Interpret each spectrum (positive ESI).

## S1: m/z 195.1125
{"ions": {"43.0535": [5, "C3H7+"], "55.9348": 10, "58.0649": [5, "C3H8N+"], "70.0652": [100, "C4H8N+"], "82.0648": [5, "C5H8N+"], "98.0591": [53, "C5H8NO+ (C5H7NO lost)"], "136.0416": 6, "136.0569": 3, "150.0653": 7, "164.9867": 2, "167.0904": 7, "167.1189": 5, "195.1130": [47, "C10H15N2O2+ precursor"]}}
Composition C10H15N2O2+; not identified further. Observed at 245 s.

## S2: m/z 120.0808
{"ions": {"42.0343": [4, "C2H4N+ (C6H6 lost)"], "55.9342": 24, "58.0644": 4, "67.0289": 5, "74.9278": 4, "77.0381": [38, "C6H5+ (C2H5N lost)"], "80.0502": 3, "91.0539": [12, "C7H7+ (CH3N lost)"], "93.0669": 4, "94.0394": 5, "102.0465": 4, "103.0532": [100, "C8H7+ (NH3 lost)"], "105.0554": 4, "120.0816": [21, "C8H10N+ precursor"]}}
Composition C8H10N+; not identified further. Observed at 306 s.

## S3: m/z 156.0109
{"ions": {"52.9462": 4, "57.0687": 2, "65.0389": [76, "C5H5+ (CHNO2S lost)"], "67.9353": 10, "70.9588": 5, "72.9356": 7, "83.0606": 11, "92.0491": [100, "C6H6N+ (O2S lost)"], "95.0865": 5, "97.0083": 7, "108.0444": [18, "C6H6NO+ (OS lost)"], "130.0268": 6}}
Composition C6H6NO2S+; not identified further. Possibly formed in the source. Observed at 311 s.

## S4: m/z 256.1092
{"ions": {"69.0687": 3, "71.0713": 2, "72.0778": 4, "77.0376": 4, "88.0750": [7, "C4H10NO+"], "101.0572": 9, "111.0004": 3, "116.1073": [5, "C6H14NO+"], "131.0728": [21, "C9H9N+•"], "133.0636": [8, "C9H9O+"], "135.8904": 6, "139.0305": [13, "C8H8Cl+"], "140.0799": 3, "150.9827": 3, "151.0264": 3, "152.0616": 3, "158.9169": 3, "166.0400": 26, "167.0475": 26, "168.0940": 4, "179.0161": 3, "184.0507": 7, "184.1128": 4, "215.0258": 6, "238.0977": [100, "C13H17ClNO+ (H2O lost)"], "239.0969": 4}}
Composition C13H19ClNO2+; not identified further. Another ion of the same compound would help confirm this. Observed at 348 s.

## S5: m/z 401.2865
{"ions": {"70.0644": [2, "C4H8N+"], "72.0808": 1, "86.0970": [14, "C5H12N+"], "87.0984": 2, "112.0867": [3, "C5H10N3+"], "115.0852": 4, "116.0700": [4, "C5H10NO2+"], "118.9539": 2, "126.0518": 1, "133.0967": 1, "156.1125": [2, "C7H14N3O+"], "158.0929": [3, "C6H12N3O2+"], "175.1179": [41, "C6H15N4O2+"], "176.1194": 2, "183.8821": 1, "196.8595": 2, "199.1797": [11, "C11H23N2O+"], "200.1814": 3, "213.1485": 1, "227.1750": [5, "C12H23N2O2+"], "228.1699": [2, "C11H22N3O2+"], "271.1750": [6, "C12H23N4O3+"], "277.8295": 1, "278.8048": 1, "280.2346": 1, "288.2007": 3, "289.1997": 1, "297.1229": 1, "306.1195": 1, "315.9423": 1, "325.1255": 1, "357.1809": 1, "366.2472": [5, "C18H32N5O3+ (H2O + NH3 lost)"], "383.2820": 1, "384.2556": 4, "401.2853": [100, "C18H37N6O4+ precursor"]}}
isoleucylleucylarginine, CCC(C)C(N)C(=O)NC(CC(C)C)C(=O)NC(CCCN=C(N)N)C(=O)O or a close isomer (C18H36N6O4, [M+H]+). Likely class: Polypeptides. Observed at 360 s.
Possible structures for C18H36N6O4 [M+H]+ (probability): leucylleucylarginine, CC(C)CC(N)C(=O)NC(CC(C)C)C(=O)NC(CCCN=C(N)N)C(=O)O 0.30; isoleucylleucylarginine, CCC(C)C(N)C(=O)NC(CC(C)C)C(=O)NC(CCCN=C(N)N)C(=O)O 0.04; leucylisoleucylarginine, CCC(C)C(NC(=O)C(N)CC(C)C)C(=O)NC(CCCN=C(N)N)C(=O)O 0.03; not listed 0.63

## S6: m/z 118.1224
{"ions": {"44.0502": [14, "C2H6N+ (C4H10O lost)"], "45.0340": [7, "C2H5O+ (C4H11N lost)"], "58.0654": [72, "C3H8N+ (C3H8O lost)"], "59.0734": 100, "62.9821": 3, "67.9354": 6, "71.9289": 7, "72.0814": [8, "C4H10N+ (C2H6O lost)"], "72.9357": 10, "74.0961": 2, "100.1124": [10, "C6H14N+ (H2O lost)"], "118.1227": [5, "C6H16NO+ precursor"]}}
Composition C6H16NO+; not identified further. Likely class: Organonitrogen compounds. Observed at 398 s.

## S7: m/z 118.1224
{"ions": {"44.0500": [15, "C2H6N+ (C4H10O lost)"], "45.0340": [6, "C2H5O+ (C4H11N lost)"], "46.0662": 2, "46.9876": 3, "58.0654": [79, "C3H8N+ (C3H8O lost)"], "59.0733": 100, "71.9289": 3, "72.0812": [20, "C4H10N+ (C2H6O lost)"], "72.9359": 8, "73.9372": 4, "74.0965": [6, "C4H12N+ (C2H4O lost)"], "100.1124": [11, "C6H14N+ (H2O lost)"], "118.1215": [7, "C6H16NO+ precursor"]}}
Composition C6H16NO+; not identified further. Likely class: Organonitrogen compounds. Observed at 402 s.

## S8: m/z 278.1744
{"ions": {"43.0544": 3, "55.0538": 3, "72.0426": 2, "86.0954": [4, "C5H12N+"], "95.0798": 2, "117.0673": 3, "119.0717": 5, "120.0805": [24, "C8H10N+"], "130.0636": 2, "131.0503": 3, "131.0846": [5, "C10H11+"], "132.0775": 2, "204.1722": 3, "214.1578": [15, "C15H20N+ (CH2O2 + H2O lost)"], "215.1588": 3, "232.1682": [100, "C15H22NO+ (CH2O2 lost)"]}}
Ion C16H24NO3+, likely [M+H]+ of C16H23NO3; structure open. Likely class: Carboxylic acids and derivatives. Observed at 446 s.
Possible structures for C16H23NO3 [M+H]+ (probability): CCCCCC(=O)CNC(Cc1ccccc1)C(=O)O (in silico) 0.18; not listed 0.82

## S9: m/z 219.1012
{"ions": {"43.0183": [6, "C2H3O+"], "45.0345": 12, "56.9407": 7, "65.0384": [9, "C5H5+"], "67.0553": 3, "82.9805": 7, "84.9947": 6, "85.0667": 5, "91.0536": [5, "C7H7+"], "103.0520": 10, "107.0464": 13, "115.0540": [13, "C9H7+"], "117.0679": 22, "119.0849": [18, "C9H11+"], "121.1013": [4, "C9H13+ (C4H2O3 lost)"], "128.9535": 3, "129.0628": 2, "130.0760": 5, "133.9873": 5, "143.0835": 14, "145.0601": 4, "145.1000": [100, "C11H13+ (C2H2O3 lost)"], "146.0727": [19, "C10H10O+•"], "146.9366": 8, "155.0858": [33, "C12H11+ (CH2O2 + H2O lost)"], "158.9738": 6, "163.0739": 31, "163.1073": 7, "172.8603": 6, "173.0957": [55, "C12H13O+ (CH2O2 lost)"], "173.1313": 10, "177.1259": 3, "191.1037": 17, "201.1646": 5, "203.1438": 20, "219.1005": [52, "C13H15O3+ precursor"]}}
Composition C13H15O3+; not identified further. Observed at 462 s.
Possible structures for C13H16O4 [M+H-H2O]+ (probability): Ibuprofen carboxy acid, CC(Cc1ccc(C(C)C(=O)O)cc1)C(=O)O 0.26; not listed 0.74

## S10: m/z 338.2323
{"ions": {"60.0799": [22, "C3H10N+"], "61.0289": [5, "C2H5O2+"], "67.0545": 4, "69.0698": [9, "C5H9+"], "81.0696": [5, "C6H9+"], "85.0285": [100, "C4H5O2+"], "86.0933": 4, "91.0530": 4, "93.0706": [19, "C7H9+"], "103.0388": [4, "C4H7O3+"], "107.0482": [4, "C7H7O+"], "107.0845": [8, "C8H11+"], "111.0792": 3, "121.0999": 3, "127.0741": [6, "C7H11O2+"], "133.1006": [5, "C10H13+"], "135.1157": [42, "C10H15+"], "145.0403": 4, "145.0983": 6, "149.1321": [9, "C11H17+"], "157.0528": 3, "157.0991": 3, "167.0812": 3, "177.1257": 12, "205.1571": [7, "C14H21O+"], "211.0925": 3, "221.0946": 4, "225.1111": 3, "267.0569": 3, "276.0979": 4, "279.0637": 4, "279.1574": [5, "C16H23O4+ (C3H9N lost)"], "290.7834": 5, "293.0385": 3, "294.0721": 8, "338.2313": [61, "C19H32NO4+ precursor"]}}
acylcarnitine; CAR 12:3; C19H31NO4; [M+H]+. Double-bond position and branching are not determined. Observed at 475 s.

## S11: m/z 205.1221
{"ions": {"41.0393": [30, "C3H5+"], "43.0287": 6, "45.0344": [21, "C2H5O+"], "55.0198": 5, "55.0538": [10, "C4H7+"], "59.0126": [14, "C2H3O2+"], "61.9905": 6, "67.0543": [31, "C5H7+"], "71.0847": [31, "C5H11+"], "73.0287": [24, "C3H5O2+"], "95.0819": 9, "95.9227": 11, "97.0750": 21, "103.0538": [5, "C8H7+"], "107.0859": [31, "C8H11+ (C5H6O2 lost)"], "117.0695": [66, "C9H9+ (C4H8O2 lost)"], "118.0767": [18, "C9H10+•"], "119.0832": 24, "121.0277": [50, "C7H5O2+ (C6H12 lost)"], "121.0649": [18, "C8H9O+ (C5H8O lost)"], "123.0769": 15, "128.8692": 11, "130.0753": 4, "135.0788": 8, "143.0836": 11, "143.8585": 35, "144.8593": 7, "145.1007": [100, "C11H13+ (C2H4O2 lost)"], "149.0228": 5, "149.0581": 14, "149.0994": 2, "205.1193": 26}}
Composition C13H17O2+; not identified further. Observed at 512 s.

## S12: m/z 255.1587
{"ions": {"43.0189": 6, "57.0703": [63, "C4H9+"], "59.0493": [14, "C3H7O+"], "67.0550": [5, "C5H7+"], "69.0696": 3, "81.0698": [5, "C6H9+"], "83.0861": [11, "C6H11+"], "93.0690": [10, "C7H9+"], "95.0494": [5, "C6H7O+"], "95.0858": [27, "C7H11+"], "97.1005": [4, "C7H13+"], "107.0854": [6, "C8H11+"], "109.1010": [100, "C8H13+"], "111.0798": [15, "C7H11O+"], "119.0846": [10, "C9H11+"], "121.1016": [7, "C9H13+"], "123.0777": 6, "123.1159": 4, "124.0867": 4, "125.0965": [20, "C8H13O+"], "133.0980": 4, "135.0795": [14, "C9H11O+"], "135.1153": 12, "137.0955": [25, "C9H13O+"], "139.0753": [57, "C8H11O2+"], "149.1319": [49, "C11H17+"], "151.1120": [8, "C10H15O+"], "151.1471": [42, "C11H19+"], "153.0899": [10, "C9H13O2+"], "167.1429": [23, "C11H19O+ (C3H4O3 lost)"], "175.1475": 4, "177.1259": 6, "181.0865": 9, "191.1420": [8, "C13H19O+ (CH2O2 + H2O lost)"], "193.1565": 8, "195.1368": [100, "C12H19O2+ (C2H4O2 lost)"]}}
Composition C14H23O4+; not identified further. Observed at 524 s.

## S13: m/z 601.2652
{"ions": {"285.1216": [6, "C16H17N2O3+"], "299.1380": [100, "C17H19N2O3+"], "300.1415": 10, "301.1183": 2, "301.1537": [5, "C17H21N2O3+"], "303.1321": [30, "C16H19N2O4+"]}}
Composition C33H37N4O7+; not identified further. Likely class: Tetrapyrroles and derivatives. Observed at 568 s.

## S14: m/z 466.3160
{"ions": {"76.0393": [10, "C2H6NO2+"], "158.0815": [8, "C7H12NO3+"], "199.1481": [4, "C15H19+"], "209.1325": [6, "C16H17+"], "213.1624": [5, "C16H21+"], "227.1432": [6, "C16H19O+"], "227.1784": [5, "C17H23+"], "295.2040": 2, "319.2408": [17, "C24H31+"], "320.2436": 3, "337.2522": [47, "C24H33O+"], "338.2558": 4, "355.2608": 3, "412.2843": [100, "C26H38NO3+ (3 H2O lost)"], "413.2874": 14, "430.2944": [11, "C26H40NO4+ (2 H2O lost)"]}}
Putatively glycocholic acid (C26H43NO6, [M+H]+): CC(CCC(=O)NCC(=O)O)C1CCC2C3C(O)CC4CC(O)CCC4(C)C3CC(O)C12C. Observed at 585 s.

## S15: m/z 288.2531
{"ions": {"41.0397": 4, "43.0182": [35, "C2H3O+"], "43.0550": [13, "C3H7+"], "55.0537": 4, "57.0700": [36, "C4H9+"], "58.0739": 4, "59.0491": [15, "C3H7O+"], "69.0700": [31, "C5H9+"], "71.0497": [7, "C4H7O+"], "71.0854": [6, "C5H11+"], "73.0647": 4, "79.0552": 9, "81.0693": [9, "C6H9+"], "83.0855": [16, "C6H11+"], "85.0650": 4, "90.9754": 4, "93.0698": [35, "C7H9+"], "95.0852": [100, "C7H11+"], "97.0648": [30, "C6H9O+"], "97.1001": [8, "C7H13+"], "107.0855": [32, "C8H11+"], "109.1012": [51, "C8H13+"], "111.0787": 9, "119.0865": 9, "121.1004": [30, "C9H13+"], "123.1170": [12, "C9H15+"], "125.0956": [24, "C8H13O+"], "133.1009": 4, "135.1162": [90, "C10H15+"], "139.1120": [8, "C9H15O+"], "148.1238": 4, "149.1268": 6, "153.1269": [41, "C10H17O+"], "191.1781": [8, "C14H23+ (C2H11NO3 lost)"], "209.1920": 10, "233.0652": 4}}
Ion C16H34NO3+, likely [M+NH4]+ of C16H30O3; structure open. Observed at 603 s.
Possible structures for C16H30O3 [M+NH4]+ (probability): 7-(2-hydroxyethoxy)-2,4,7,9-tetramethyldec-5-yn-4-ol, CC(C)CC(C)(O)C#CC(C)(CC(C)C)OCCO 0.18; not listed 0.82

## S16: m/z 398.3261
{"ions": {"57.0340": 3, "60.0810": [20, "C3H10N+"], "67.9348": 2, "85.0285": [100, "C4H5O2+"], "85.1011": [5, "C6H13+"], "97.1001": 2, "107.0847": 3, "163.1507": 3, "196.1377": 3, "219.2095": 3, "237.2200": 3, "339.2524": [10, "C20H35O4+ (C3H9N lost)"], "340.2542": 3, "398.3253": [88, "C23H44NO4+ precursor"]}}
acylcarnitine; CAR 16:1; C23H43NO4; [M+H]+. Observed at 612 s.

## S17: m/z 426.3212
{"ions": {"46.0651": 3, "56.0576": 3, "60.0811": [23, "C3H10N+"], "61.0842": 3, "69.0694": [8, "C5H9+"], "72.0885": 3, "82.0720": 4, "83.0861": [4, "C6H11+"], "84.0872": 3, "85.0284": [73, "C4H5O2+"], "86.0321": 29, "87.0345": 16, "95.0853": 2, "97.0978": 4, "112.0844": 6, "123.0799": [4, "C8H11O+"], "123.1122": 3, "144.1003": 7, "145.1010": 3, "147.1158": 2, "162.1337": 2, "181.1011": 2, "197.1310": 3, "212.0956": 3, "230.1012": 2, "242.1455": 4, "245.1509": 3, "247.2328": 3, "271.2109": 2, "319.2405": 4, "336.0708": 2, "337.2477": 3, "355.2622": [100, "C24H35O2+ (H9NO3 lost)"], "356.2658": 8, "373.2731": [21, "C24H37O3+ (2 H2O + NH3 lost)"], "374.2746": 3}}
acylcarnitine; CAR 17:2;O; C24H43NO5; [M+H]+. Observed at 619 s.

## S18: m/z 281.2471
{"ions": {"41.0367": 6, "43.0185": [19, "C2H3O+"], "43.0548": [20, "C3H7+"], "55.0539": [31, "C4H7+"], "57.0696": [87, "C4H9+"], "67.0549": [18, "C5H7+"], "71.0477": 9, "71.0857": [100, "C5H11+"], "79.0526": 10, "81.0702": [54, "C6H9+"], "83.0856": [52, "C6H11+"], "84.0864": 6, "85.1014": [10, "C6H13+"], "93.0704": [16, "C7H9+"], "95.0854": [82, "C7H11+"], "97.1002": [14, "C7H13+"], "99.0433": [38, "C5H7O2+"], "105.0668": 11, "107.0839": 12, "109.0996": 15, "115.0773": 7, "119.0830": 13, "123.1158": [12, "C9H15+"], "125.0949": [10, "C8H13O+"], "127.0717": 11, "137.1301": 12, "147.1126": 27, "151.0383": 11, "161.1283": 9, "163.1482": [22, "C12H19+"], "165.1252": 7, "167.9842": 9, "203.1788": [11, "C15H23+ (C3H10O2 lost)"], "207.1387": 10, "219.9523": 10, "249.8279": 12}}
Composition C18H33O2+; not identified further. Likely class: Fatty Acyls. Observed at 634 s.

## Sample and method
Species: Homo sapiens
Mass spectrometer: 6545 Q-TOF LC/MS
Sample: dose: 5 uL injection; method: reversed-phase LC
Data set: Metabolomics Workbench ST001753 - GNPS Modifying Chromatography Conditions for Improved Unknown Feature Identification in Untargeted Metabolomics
Tags: GNPS
